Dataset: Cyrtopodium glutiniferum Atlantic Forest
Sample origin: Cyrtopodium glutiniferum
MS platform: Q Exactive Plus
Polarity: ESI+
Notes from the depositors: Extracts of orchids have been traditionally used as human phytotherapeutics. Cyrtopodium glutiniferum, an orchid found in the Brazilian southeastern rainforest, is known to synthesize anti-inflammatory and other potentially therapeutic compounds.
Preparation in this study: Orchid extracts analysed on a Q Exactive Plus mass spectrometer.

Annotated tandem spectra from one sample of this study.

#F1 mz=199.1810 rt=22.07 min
74.097(100) <C4H12N+>; 199.181(33) <precursor>; 100.076(31) <C5H10NO+ (C6H13N lost)>; 90.977(9);
72.045(8) <C3H6NO+>; 83.086(7) <C6H11+>; 109.077(6) <C6H9N2+ (C5H14O lost)>; 181.098(6);
163.087(5); 75.101(4); 121.076(4)
Call: C11H23N2O+; most likely C11H22N2O as [M+H]+. No structure assigned. Likely class: Organic carbonic acids and derivatives. Estimated probability 0.97.
Structure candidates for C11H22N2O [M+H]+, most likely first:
0.17 3-cyclohexyl-1,1-diethylurea, CCN(CC)C(=O)NC1CCCCC1
0.05 3-(cyclopentylmethyl)-1,1-diethylurea, CCN(CC)C(=O)NCC1CCCC1
0.78 other

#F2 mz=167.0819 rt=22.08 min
126.056(100) <C6H8NO2+ (C2H3N lost)>; 127.040(52); 167.082(44) <precursor>; 84.960(37);
122.061(24) <C7H8NO+ (CH3NO lost)>; 150.055(22) <C8H8NO2+ (NH3 lost)>; 120.981(21); 108.045(21) <C6H6NO+ (C2H5NO lost)>;
102.971(19); 149.071(18) <C8H9N2O+ (H2O lost)>; 121.077(18) <C7H9N2+ (CH2O2 lost)>; 125.072(12) <C6H9N2O+ (C2H2O lost)>;
125.048(10) <C6H7NO2+•>; 80.050(10) <C5H6N+ (C3H5NO2 lost)>
Call: The ion is C8H11N2O2+. Estimated probability 1.00.

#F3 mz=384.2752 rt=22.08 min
106.051(100) <C3H8NO3+>; 60.045(55) <C2H6NO+>; 384.276(49) <precursor>; 366.266(28) <C21H36NO4+ (H2O lost)>;
88.040(19) <C3H6NO2+>; 81.071(15) <C6H9+>; 95.086(15) <C7H11+>; 67.055(13) <C5H7+>;
109.102(11) <C8H13+>; 135.117(9) <C10H15+>; 69.071(9) <C5H9+>; 279.233(8) <C18H31O2+>;
107.086(8) <C8H11+>; 93.071(8) <C7H9+>
Call: C21H38NO5+; most likely C21H37NO5 as [M+H]+. No structure assigned. Likely class: Carboxylic acids and derivatives. Estimated probability 0.93.

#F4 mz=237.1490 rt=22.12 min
57.071(100) <C4H9+>; 237.149(61) <precursor>; 153.092(20) <C9H13O2+ (C5H8O lost)>; 219.139(14) <C14H19O2+ (H2O lost)>;
197.154(13); 107.086(10) <C8H11+>; 127.076(10) <C7H11O2+>; 209.154(10) <C13H21O2+ (CO lost)>;
81.071(8) <C6H9+>; 135.081(8) <C9H11O+>; 95.086(8) <C7H11+>; 220.098(7);
219.114(6); 121.102(6) <C9H13+>
Call: The ion is C14H21O3+. Estimated probability 0.99.

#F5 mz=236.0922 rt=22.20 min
236.092(100) <precursor>; 57.071(40) <C4H9+>; 195.115(30); 219.113(26);
121.101(24) <C9H13+>; 85.029(21) <C4H5O2+>; 95.086(20) <C7H11+>; 218.082(18) <C12H12NO3+ (H2O lost)>;
81.034(12) <C5H5O+>; 194.082(12) <C10H12NO3+ (C2H2O lost)>; 123.081(12) <C8H11O+>; 177.128(12);
108.045(11) <C6H6NO+>; 196.061(11) <C9H10NO4+ (C3H4 lost)>
Call: The ion is C12H14NO4+. Estimated probability 0.91.

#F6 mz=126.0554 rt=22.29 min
126.056(100) <precursor>; 108.045(16) <C6H6NO+ (H2O lost)>; 80.050(2) <C5H6N+ (CH2O2 lost)>; 109.048(2);
81.034(1) <C5H5O+ (CH3NO lost)>; 109.029(1) <C6H5O2+ (NH3 lost)>; 53.039(1) <C4H5+ (C2H3NO2 lost)>
Call: The ion is C6H8NO2+. Possibly formed in the source. Estimated probability 1.00.

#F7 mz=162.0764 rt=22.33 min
144.066(100) <C6H10NO3+ (H2O lost)>; 60.045(52) <C2H6NO+>; 85.029(50) <C4H5O2+ (C2H7NO2 lost)>; 162.077(49) <precursor>;
86.024(42) <C3H4NO2+ (C3H8O2 lost)>; 126.056(30) <C6H8NO2+ (2 H2O lost)>; 116.071(25) <C5H10NO2+ (CH2O2 lost)>; 98.061(25) <C5H8NO+ (CH2O2 + H2O lost)>;
58.030(17) <C2H4NO+>; 84.045(15) <C4H6NO+ (C2H6O3 lost)>; 97.029(15) <C5H5O2+ (CH7NO2 lost)>; 145.069(11);
69.034(11) <C4H5O+ (C2H7NO3 lost)>; 72.045(9) <C3H6NO+ (C3H6O3 lost)>
Call: The ion is C6H12NO4+. Estimated probability 1.00.
Structure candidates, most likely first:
0.11 2-amino-3,4,5,6-tetrahydroxyhexanal, NC(C=O)C(O)C(O)C(O)CO as [M+H-H2O]+
0.05 Glucosamine, NC1C(O)OC(CO)C(O)C1O as [M+H-H2O]+
0.03 3-amino-2,3-dideoxy-scyllo-inosose, NC1CC(=O)C(O)C(O)C1O as [M+H]+
0.81 other

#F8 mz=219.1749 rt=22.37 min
219.175(100) <precursor>; 203.144(9) <C14H19O+ (CH4 lost)>; 91.055(6) <C7H7+>; 205.159(5) <C14H21O+ (CH2 lost)>;
67.055(4) <C5H7+>; 153.127(4) <C10H17O+ (C5H6 lost)>; 90.056(4); 119.086(4) <C9H11+>;
159.117(2) <C12H15+ (C3H8O lost)>; 133.102(2) <C10H13+ (C5H10O lost)>; 82.946(2); 121.102(2) <C9H13+ (C6H10O lost)>;
95.086(2) <C7H11+>; 105.070(2) <C8H9+>
Call: The ion is C15H23O+. Estimated probability 1.00.

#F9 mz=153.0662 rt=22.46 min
126.055(100) <C6H8NO2+ (HCN lost)>; 108.045(57) <C6H6NO+ (CH3NO lost)>; 153.066(39) <precursor>; 125.071(32) <C6H9N2O+ (CO lost)>;
136.076(20); 135.056(18) <C7H7N2O+ (H2O lost)>; 80.050(16) <C5H6N+ (C2H3NO2 lost)>; 107.061(13) <C6H7N2+ (CH2O2 lost)>;
135.092(11); 111.056(9) <C5H7N2O+ (C2H2O lost)>; 98.061(8) <C5H8NO+ (C2HNO lost)>; 58.066(7);
136.040(7) <C7H6NO2+ (NH3 lost)>; 59.074(6)
Call: The ion is C7H9N2O2+. Estimated probability 0.99.

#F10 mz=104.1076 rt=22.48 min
104.108(100) <precursor>; 60.082(14) <C3H10N+ protonated trimethylamine>; 87.045(10); 58.066(7) <C3H8N+ dimethyliminium>;
86.061(4); 95.050(3); 53.040(3) <C4H5+ (CH9NO lost)>; 69.034(3);
79.055(1)
Call: Choline, C[N+](C)(C)CCO; C5H14NO, [M]+. No standard was run. Estimated probability 0.97.
Structure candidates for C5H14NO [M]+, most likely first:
0.97 Choline, C[N+](C)(C)CCO
0.03 other

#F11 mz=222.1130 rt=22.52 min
222.113(100) <precursor>; 58.066(52) <C3H8N+>; 119.050(50) <C8H7O+>; 205.098(37);
178.123(36) <C11H16NO+ (CO2 lost)>; 135.045(33) <C8H7O2+ (C4H9NO lost)>; 91.055(28) <C7H7+>; 163.039(14) <C9H7O3+ (C3H9N lost)>;
158.973(12); 187.087(12); 118.042(11) <C8H6O+•>; 175.087(10);
81.034(9) <C5H5O+>; 112.967(6)
Call: The ion is C12H16NO3+. Estimated probability 1.00.

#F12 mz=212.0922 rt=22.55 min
88.076(100) <C4H10NO+>; 98.061(58) <C5H8NO+>; 91.055(40) <C7H7+>; 212.091(40) <precursor>;
194.082(31) <C10H12NO3+ (H2O lost)>; 171.150(22); 166.086(20); 195.113(20);
153.066(18); 185.071(16); 126.055(15) <C6H8NO2+ (C4H6O2 lost)>; 123.092(14);
83.086(14) <C6H11+>; 110.060(13) <C6H8NO+>
Call: The ion is C10H14NO4+. Estimated probability 0.99.

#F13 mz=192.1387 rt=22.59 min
192.139(100) <precursor>; 133.065(85) <C9H9O+ (C3H9N lost)>; 105.071(44) <C8H9+ (C4H9NO lost)>; 119.050(35) <C8H7O+ (C4H11N lost)>;
58.066(18) <C3H8N+>; 134.069(11); 175.088(11); 91.055(9) <C7H7+>;
86.061(8) <C4H8NO+>; 128.020(7); 95.086(7) <C7H11+ (C5H7NO lost)>; 175.148(7);
98.061(6) <C5H8NO+ (C7H10 lost)>; 108.045(6) <C6H6NO+ (C6H12 lost)>
Call: The ion is C12H18NO+. Estimated probability 0.99.

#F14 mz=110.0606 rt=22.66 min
110.061(100) <precursor>; 82.066(4) <C5H8N+ (CO lost)>; 83.050(4) <C5H7O+ (HCN lost)>; 68.050(3) <C4H6N+ (C2H2O lost)>;
93.045(2); 83.061(2); 55.055(2) <C4H7+ (C2HNO lost)>; 70.041(2);
67.042(1); 69.045(1); 65.039(1) <C5H5+ (CH3NO lost)>; 80.050(1) <C5H6N+ (CH2O lost)>;
94.030(1) <C5H4NO+ (CH4 lost)>; 69.034(1) <C4H5O+ (C2H3N lost)>
Call: The ion is C6H8NO+. Estimated probability 0.95.

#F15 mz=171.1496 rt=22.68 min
171.150(100) <precursor>; 89.072(87) <C3H9N2O+ (C6H10 lost)>; 72.045(74) <C3H6NO+ (C6H13N lost)>; 126.055(37);
83.086(20) <C6H11+ (C3H8N2O lost)>; 111.056(10); 153.066(10); 55.055(7) <C4H7+>;
98.061(7) <C5H8NO+ (C4H11N lost)>; 130.087(5); 90.075(5); 144.066(5);
84.082(4) <C5H10N+ (C4H9NO lost)>; 73.049(4)
Call: C9H19N2O+; most likely C9H18N2O as [M+H]+. No structure assigned. Estimated probability 0.95.
Structure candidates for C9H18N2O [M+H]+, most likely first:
0.20 3-Cyclohexyl-1,1-dimethylurea, CN(C)C(=O)NC1CCCCC1
0.80 other

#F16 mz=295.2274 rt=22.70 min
295.227(100) <precursor>; 71.086(56) <C5H11+>; 277.217(47) <C18H29O2+ (H2O lost)>; 95.086(39) <C7H11+>;
81.071(35) <C6H9+>; 99.081(33) <C6H11O+>; 67.055(29) <C5H7+>; 93.071(24) <C7H9+>;
109.102(23) <C8H13+>; 184.020(21); 83.086(19) <C6H11+>; 69.071(19) <C5H9+>;
107.086(17) <C8H11+>; 141.128(16) <C9H17O+>
Call: The ion is C18H31O3+. Estimated probability 1.00.

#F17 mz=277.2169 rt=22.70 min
277.216(100) <precursor>; 81.071(41) <C6H9+>; 93.071(33) <C7H9+>; 107.086(33) <C8H11+>;
95.086(31) <C7H11+>; 121.102(25) <C9H13+>; 79.055(23) <C6H7+>; 109.102(21) <C8H13+>;
67.055(21) <C5H7+>; 135.117(20) <C10H15+>; 69.071(17) <C5H9+>; 149.133(16) <C11H17+>;
259.207(15) <C18H27O+ (H2O lost)>; 241.196(15) <C18H25+ (2 H2O lost)>
Call: The ion is C18H29O2+. Estimated probability 1.00. Possibly an in-source product of F16.

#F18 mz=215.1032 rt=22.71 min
137.071(100) <C7H9N2O+ (C2H6O3 lost)>; 215.104(96) <precursor>; 98.985(53); 179.082(52) <C9H11N2O2+ (2 H2O lost)>;
197.093(46) <C9H13N2O3+ (H2O lost)>; 74.097(42) <C4H12N+>; 125.072(33) <C6H9N2O+ (C3H6O3 lost)>; 198.113(32);
81.034(26) <C5H5O+>; 80.050(25) <C5H6N+>; 151.087(25) <C8H11N2O+ (CH2O2 + H2O lost)>; 72.082(23) <C4H10N+>;
151.939(23); 109.077(22) <C6H9N2+>
Call: C9H15N2O4+; most likely C9H14N2O4 as [M+H]+. No structure assigned. Likely class: Diazines. Estimated probability 0.98.
Structure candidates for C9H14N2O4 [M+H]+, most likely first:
0.05 1-(5-methylpyrazin-2-yl)butane-1,2,3,4-tetrol, Cc1cnc(C(O)C(O)C(O)CO)cn1
0.05 1-(6-methylpyrazin-2-yl)butane-1,2,3,4-tetrol, Cc1cncc(C(O)C(O)C(O)CO)n1
0.90 other

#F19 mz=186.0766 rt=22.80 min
144.066(100) <C6H10NO3+ (C2H2O lost)>; 88.022(85); 186.077(68) <precursor>; 122.061(58) <C7H8NO+ (CH2O2 + H2O lost)>;
126.055(55) <C6H8NO2+ (C2H4O2 lost)>; 169.098(32); 168.066(31) <C8H10NO3+ (H2O lost)>; 81.034(26) <C5H5O+>;
109.077(26); 83.086(23) <C6H11+>; 150.056(20) <C8H8NO2+ (2 H2O lost)>; 138.055(20) <C7H8NO2+ (CH4O2 lost)>;
80.050(18) <C5H6N+>; 151.087(16)
Call: The ion is C8H12NO4+. Estimated probability 1.00.
Structure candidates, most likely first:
0.22 N-Acetyl-D-Mannosamine, CC(=O)NC(C=O)C(O)C(O)C(O)CO as [M+H-2H2O]+
0.06 2-Acetamidoglucal, CC(=O)NC1=COC(CO)C(O)C1O as [M+H-H2O]+
0.04 CC(=O)NC1C2OCC(O2)C(O)C1O as [M+H-H2O]+
0.68 other

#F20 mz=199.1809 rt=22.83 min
74.097(100) <C4H12N+>; 199.181(34) <precursor>; 100.076(31) <C5H10NO+ (C6H13N lost)>; 90.977(13);
72.045(8) <C3H6NO+>; 83.086(7) <C6H11+>; 109.077(6) <C6H9N2+ (C5H14O lost)>; 163.087(6);
75.101(5); 181.098(5)
Call: C11H23N2O+; most likely C11H22N2O as [M+H]+. No structure assigned. Likely class: Organic carbonic acids and derivatives. Estimated probability 0.97.
Structure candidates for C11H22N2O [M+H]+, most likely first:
0.17 3-cyclohexyl-1,1-diethylurea, CCN(CC)C(=O)NC1CCCCC1
0.05 3-(cyclopentylmethyl)-1,1-diethylurea, CCN(CC)C(=O)NCC1CCCC1
0.78 other

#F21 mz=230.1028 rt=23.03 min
98.061(100) <C5H8NO+>; 230.105(79) <precursor>; 86.061(65) <C4H8NO+>; 194.082(46) <C10H12NO3+ (2 H2O lost)>;
213.067(42); 81.034(37) <C5H5O+>; 212.092(36) <C10H14NO4+ (H2O lost)>; 185.071(34);
69.034(29) <C4H5O+>; 97.029(27) <C5H5O2+>; 182.082(14) <C9H12NO3+ (CH4O2 lost)>; 110.061(11) <C6H8NO+>;
166.088(11) <C9H12NO2+ (CH2O2 + H2O lost)>; 203.083(10)
Call: The ion is C10H16NO5+. Estimated probability 0.99.

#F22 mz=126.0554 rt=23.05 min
126.056(100) <precursor>; 108.045(14) <C6H6NO+ (H2O lost)>; 109.048(2); 80.050(2) <C5H6N+ (CH2O2 lost)>;
81.034(1) <C5H5O+ (CH3NO lost)>; 98.061(1) <C5H8NO+ (CO lost)>; 109.029(1) <C6H5O2+ (NH3 lost)>
Call: The ion is C6H8NO2+. Estimated probability 1.00.

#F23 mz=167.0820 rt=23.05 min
126.056(100) <C6H8NO2+ (C2H3N lost)>; 127.040(57); 167.082(45) <precursor>; 122.061(28) <C7H8NO+ (CH3NO lost)>;
150.056(23) <C8H8NO2+ (NH3 lost)>; 108.045(21) <C6H6NO+ (C2H5NO lost)>; 149.072(19) <C8H9N2O+ (H2O lost)>; 121.077(14) <C7H9N2+ (CH2O2 lost)>;
140.072(14) <C7H10NO2+ (HCN lost)>; 125.048(11) <C6H7NO2+•>; 125.071(11) <C6H9N2O+ (C2H2O lost)>; 80.050(7) <C5H6N+ (C3H5NO2 lost)>;
127.059(7); 84.960(7)
Call: The ion is C8H11N2O2+. Estimated probability 1.00.

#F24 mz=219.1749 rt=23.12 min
219.175(100) <precursor>; 203.143(19) <C14H19O+ (CH4 lost)>; 177.127(11); 205.159(8) <C14H21O+ (CH2 lost)>;
121.101(7) <C9H13+ (C6H10O lost)>; 90.056(7); 161.097(3) <C11H13O+ (C4H10 lost)>; 107.086(3) <C8H11+>;
174.055(3); 93.071(3) <C7H9+>; 178.086(3); 133.101(3) <C10H13+ (C5H10O lost)>;
105.070(3) <C8H9+>; 202.086(3)
Call: The ion is C15H23O+. Estimated probability 0.98.

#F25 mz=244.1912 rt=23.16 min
83.086(100) <C6H11+>; 163.149(99) <C12H19+ (CH7NO3 lost)>; 69.071(84) <C5H9+>; 181.159(81) <C12H21O+ (CH5NO2 lost)>;
97.102(80) <C7H13+>; 203.107(59); 81.071(59) <C6H9+>; 55.055(58) <C4H7+>;
121.102(50) <C9H13+>; 167.082(50); 107.086(49) <C8H11+>; 95.086(46) <C7H11+>;
93.070(39) <C7H9+>; 67.055(24) <C5H7+>
Call: The ion is C13H26NO3+. Estimated probability 1.00.

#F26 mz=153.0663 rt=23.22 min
126.056(100) <C6H8NO2+ (HCN lost)>; 108.045(59) <C6H6NO+ (CH3NO lost)>; 153.066(45) <precursor>; 125.071(34) <C6H9N2O+ (CO lost)>;
135.056(27) <C7H7N2O+ (H2O lost)>; 136.076(23); 107.061(19) <C6H7N2+ (CH2O2 lost)>; 80.050(16) <C5H6N+ (C2H3NO2 lost)>;
135.092(14); 98.061(12) <C5H8NO+ (C2HNO lost)>; 111.056(10) <C5H7N2O+ (C2H2O lost)>; 136.040(8) <C7H6NO2+ (NH3 lost)>;
113.035(7) <C4H5N2O2+ (C3H4 lost)>; 59.074(7)
Call: The ion is C7H9N2O2+. Estimated probability 0.99.

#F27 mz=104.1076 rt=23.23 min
104.108(100) <precursor>; 60.082(15) <C3H10N+ protonated trimethylamine>; 58.066(5) <C3H8N+ dimethyliminium>; 87.045(4);
86.061(2); 95.050(1); 69.034(1); 53.039(1) <C4H5+ (CH9NO lost)>;
79.055(1); 61.085(1)
Call: Choline, C[N+](C)(C)CCO; C5H14NO, [M]+. No standard was run. Likely class: Organonitrogen compounds. Estimated probability 0.96.
Structure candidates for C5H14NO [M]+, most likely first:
0.96 Choline, C[N+](C)(C)CCO
0.04 other

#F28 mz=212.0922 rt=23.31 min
88.076(100) <C4H10NO+>; 212.092(72) <precursor>; 98.061(58) <C5H8NO+>; 91.055(48) <C7H7+>;
194.082(39) <C10H12NO3+ (H2O lost)>; 153.066(23); 126.055(23) <C6H8NO2+ (C4H6O2 lost)>; 195.113(22);
83.086(22) <C6H11+>; 171.150(22); 185.072(21); 70.066(19) <C4H8N+>;
177.103(18); 138.091(18) <C8H12NO+ (C2H2O3 lost)>
Call: The ion is C10H14NO4+. Estimated probability 0.99.

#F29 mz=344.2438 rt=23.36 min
298.238(100) <C17H32NO3+ (CH2O2 lost)>; 73.029(76) <C3H5O2+>; 144.066(42) <C6H10NO3+>; 226.217(40) <C14H28NO+>;
162.077(29) <C6H12NO4+>; 299.242(24); 116.071(14) <C5H10NO2+>; 57.071(11) <C4H9+>;
252.233(8) <C16H30NO+ (C2H4O4 lost)>; 227.221(8); 344.245(8) <precursor>; 95.086(8) <C7H11+>;
71.086(6) <C5H11+>; 89.061(5)
Call: The ion is C18H34NO5+. Estimated probability 0.97.

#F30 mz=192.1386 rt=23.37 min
192.139(100) <precursor>; 133.065(78) <C9H9O+ (C3H9N lost)>; 105.071(41) <C8H9+ (C4H9NO lost)>; 119.050(23) <C8H7O+ (C4H11N lost)>;
58.066(19) <C3H8N+>; 175.087(12); 134.069(10); 91.055(9) <C7H7+>;
109.102(8) <C8H13+ (C4H5NO lost)>; 128.020(8); 96.045(8) <C5H6NO+ (C7H12 lost)>; 81.070(7) <C6H9+>;
147.092(7); 150.027(6)
Call: The ion is C12H18NO+. Estimated probability 0.99.

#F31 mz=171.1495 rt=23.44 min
171.150(100) <precursor>; 89.072(94) <C3H9N2O+ (C6H10 lost)>; 72.045(81) <C3H6NO+ (C6H13N lost)>; 126.055(45);
83.086(24) <C6H11+ (C3H8N2O lost)>; 153.066(11); 111.056(8); 98.061(8) <C5H8NO+ (C4H11N lost)>;
144.066(8); 55.055(7) <C4H7+>; 130.087(6); 84.082(4) <C5H10N+ (C4H9NO lost)>;
70.066(4) <C4H8N+>; 90.075(4)
Call: C9H19N2O+; most likely C9H18N2O as [M+H]+. No structure assigned. Estimated probability 0.95.
Structure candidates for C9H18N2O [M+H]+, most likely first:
0.20 3-Cyclohexyl-1,1-dimethylurea, CN(C)C(=O)NC1CCCCC1
0.80 other

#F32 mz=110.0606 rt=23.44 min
110.061(100) <precursor>; 82.066(5) <C5H8N+ (CO lost)>; 83.050(4) <C5H7O+ (HCN lost)>; 68.050(4) <C4H6N+ (C2H2O lost)>;
83.061(2); 55.055(2) <C4H7+ (C2HNO lost)>; 93.045(2); 68.998(2);
70.041(1); 67.042(1); 69.046(1); 65.039(1) <C5H5+ (CH3NO lost)>;
80.050(1) <C5H6N+ (CH2O lost)>; 69.034(1) <C4H5O+ (C2H3N lost)>
Call: The ion is C6H8NO+. Estimated probability 0.95.

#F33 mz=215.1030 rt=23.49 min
137.071(100) <C7H9N2O+ (C2H6O3 lost)>; 215.103(75) <precursor>; 197.092(45) <C9H13N2O3+ (H2O lost)>; 179.082(42) <C9H11N2O2+ (2 H2O lost)>;
74.097(34) <C4H12N+>; 125.072(29) <C6H9N2O+ (C3H6O3 lost)>; 81.034(28) <C5H5O+>; 98.985(23);
80.050(20) <C5H6N+>; 109.076(19) <C6H9N2+>; 198.113(19); 170.082(18) <C8H12NO3+ (CH3NO lost)>;
135.056(18) <C7H7N2O+ (C2H8O3 lost)>; 151.087(17) <C8H11N2O+ (CH2O2 + H2O lost)>
Call: C9H15N2O4+; most likely C9H14N2O4 as [M+H]+. No structure assigned. Estimated probability 0.95.
Structure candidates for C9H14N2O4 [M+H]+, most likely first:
0.26 1-(5-methylpyrazin-2-yl)butane-1,2,3,4-tetrol, Cc1cnc(C(O)C(O)C(O)CO)cn1
0.15 1-(6-methylpyrazin-2-yl)butane-1,2,3,4-tetrol, Cc1cncc(C(O)C(O)C(O)CO)n1
0.05 1-(2-methylpyrimidin-4-yl)butane-1,2,3,4-tetrol, Cc1nccc(C(O)C(O)C(O)CO)n1
0.54 other
